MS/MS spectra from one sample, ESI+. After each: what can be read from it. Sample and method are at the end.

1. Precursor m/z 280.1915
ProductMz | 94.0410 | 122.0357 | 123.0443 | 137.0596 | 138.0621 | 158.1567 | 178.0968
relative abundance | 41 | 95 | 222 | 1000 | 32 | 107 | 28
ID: Composition C16H26NO3+; not identified further. Estimated probability 1.00. RT 5.8 min.

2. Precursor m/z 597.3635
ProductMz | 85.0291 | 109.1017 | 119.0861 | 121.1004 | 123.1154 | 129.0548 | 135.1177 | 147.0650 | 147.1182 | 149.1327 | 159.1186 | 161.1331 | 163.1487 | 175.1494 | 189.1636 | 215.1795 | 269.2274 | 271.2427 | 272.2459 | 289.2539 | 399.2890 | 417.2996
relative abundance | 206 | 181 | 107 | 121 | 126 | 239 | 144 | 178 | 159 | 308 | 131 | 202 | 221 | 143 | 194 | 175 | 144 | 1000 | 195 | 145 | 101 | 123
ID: Composition C32H53O10+; not identified further. Estimated probability 1.00. RT 5.8 min.

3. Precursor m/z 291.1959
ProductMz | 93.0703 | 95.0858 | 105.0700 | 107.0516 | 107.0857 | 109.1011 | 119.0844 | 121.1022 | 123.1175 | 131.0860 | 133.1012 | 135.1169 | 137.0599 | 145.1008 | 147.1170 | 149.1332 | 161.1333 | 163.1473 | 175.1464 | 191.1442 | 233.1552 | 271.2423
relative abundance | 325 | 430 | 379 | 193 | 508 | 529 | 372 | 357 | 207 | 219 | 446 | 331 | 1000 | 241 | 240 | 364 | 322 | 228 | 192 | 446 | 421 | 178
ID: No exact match. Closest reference: Sclareolide, CC1(C)CCCC2(C)C1CCC1(C)OC(=O)CC12 ([M+H-H2O]+ 233.1900), shifted by +58.0055 (+C2H2O2). That gives C18H27O3+. The link is tentative. RT 5.9 min.

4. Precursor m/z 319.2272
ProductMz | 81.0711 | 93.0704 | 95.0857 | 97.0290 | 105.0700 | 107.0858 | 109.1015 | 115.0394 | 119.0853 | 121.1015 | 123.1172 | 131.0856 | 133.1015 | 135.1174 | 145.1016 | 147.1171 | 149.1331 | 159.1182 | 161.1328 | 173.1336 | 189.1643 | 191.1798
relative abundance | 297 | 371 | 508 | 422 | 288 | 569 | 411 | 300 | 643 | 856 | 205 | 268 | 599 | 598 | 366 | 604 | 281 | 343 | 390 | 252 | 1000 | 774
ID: Fragments: 191.1798 C14H23+, 189.1643 C14H21+, 121.1015 C9H13+. Composition C20H31O3+; not identified further. Estimated probability 1.00. RT 6.0 min.

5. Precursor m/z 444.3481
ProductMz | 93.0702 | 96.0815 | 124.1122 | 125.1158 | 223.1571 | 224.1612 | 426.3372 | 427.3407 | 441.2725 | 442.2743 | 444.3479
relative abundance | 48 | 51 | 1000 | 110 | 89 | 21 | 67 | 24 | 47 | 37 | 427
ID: C28H46NO3+ fits the precursor and fragments; [M+H]+ of C28H45NO3. Structure not assigned. RT 6.2 min.

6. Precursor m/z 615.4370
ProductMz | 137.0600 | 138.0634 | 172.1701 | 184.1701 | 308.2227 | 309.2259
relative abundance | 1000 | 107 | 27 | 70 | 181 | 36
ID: Composition C36H59N2O6+; not identified further. Estimated probability 1.00. RT 6.5 min.
Ranked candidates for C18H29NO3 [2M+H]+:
Dihydrocapsaicin, COc1cc(CNC(=O)CCCCCCC(C)C)ccc1O: 0.30
n-vanillyldecanamide, CCCCCCCCCC(=O)NCc1ccc(O)c(OC)c1: 0.21
N-[(4-hydroxy-3-methoxyphenyl)methyl]-7-methylnonanamide, CCC(C)CCCCCC(=O)NCc1ccc(O)c(OC)c1: 0.06
none of these: 0.43

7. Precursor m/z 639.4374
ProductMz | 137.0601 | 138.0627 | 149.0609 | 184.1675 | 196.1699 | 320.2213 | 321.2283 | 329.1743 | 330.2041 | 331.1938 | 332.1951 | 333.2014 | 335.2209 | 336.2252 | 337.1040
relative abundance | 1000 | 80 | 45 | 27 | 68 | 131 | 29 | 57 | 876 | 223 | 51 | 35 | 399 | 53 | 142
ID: Peaks explained: 329.1743 C20H25O4+, 196.1699 C12H22NO+, 137.0601 C8H9O2+. Composition C38H59N2O6+; not identified further. Estimated probability 0.98. RT 6.5 min.
Ranked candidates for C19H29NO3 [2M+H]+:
N-[(4-hydroxy-3-methoxyphenyl)methyl]undec-10-enamide, C=CCCCCCCCCC(=O)NCc1ccc(O)c(OC)c1: 0.28
Homocapsaicin, COc1cc(CNC(=O)CCCCCC=CC(C)C)ccc1O: 0.15
N-[(4-hydroxy-3-methoxyphenyl)methyl]-8-methyldec-6-enamide, CCC(C)C=CCCCCC(=O)NCc1ccc(O)c(OC)c1: 0.08
none of these: 0.49

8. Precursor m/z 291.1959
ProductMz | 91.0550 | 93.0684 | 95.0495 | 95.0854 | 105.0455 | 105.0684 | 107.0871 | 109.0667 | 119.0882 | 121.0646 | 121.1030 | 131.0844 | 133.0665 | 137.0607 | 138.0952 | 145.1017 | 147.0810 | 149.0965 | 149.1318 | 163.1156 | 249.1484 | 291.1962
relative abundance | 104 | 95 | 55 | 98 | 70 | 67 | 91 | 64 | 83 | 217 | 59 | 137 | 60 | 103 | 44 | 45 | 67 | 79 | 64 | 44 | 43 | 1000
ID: Composition C18H27O3+; not identified further. Estimated probability 1.00. RT 6.6 min.

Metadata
Source given for the study: food metagenome
Instrument: maXis
Preparation in this study: Standard ethanol extraction; C18 reversed-phase UHPLC; Bruker maXis Impact Q-TOF, positive polarity LC-MS/MS.
Method: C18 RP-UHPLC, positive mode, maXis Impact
Extract: ethanol
Material: grape
Dataset: GFOP - Food - Plate12 fruit vegetable
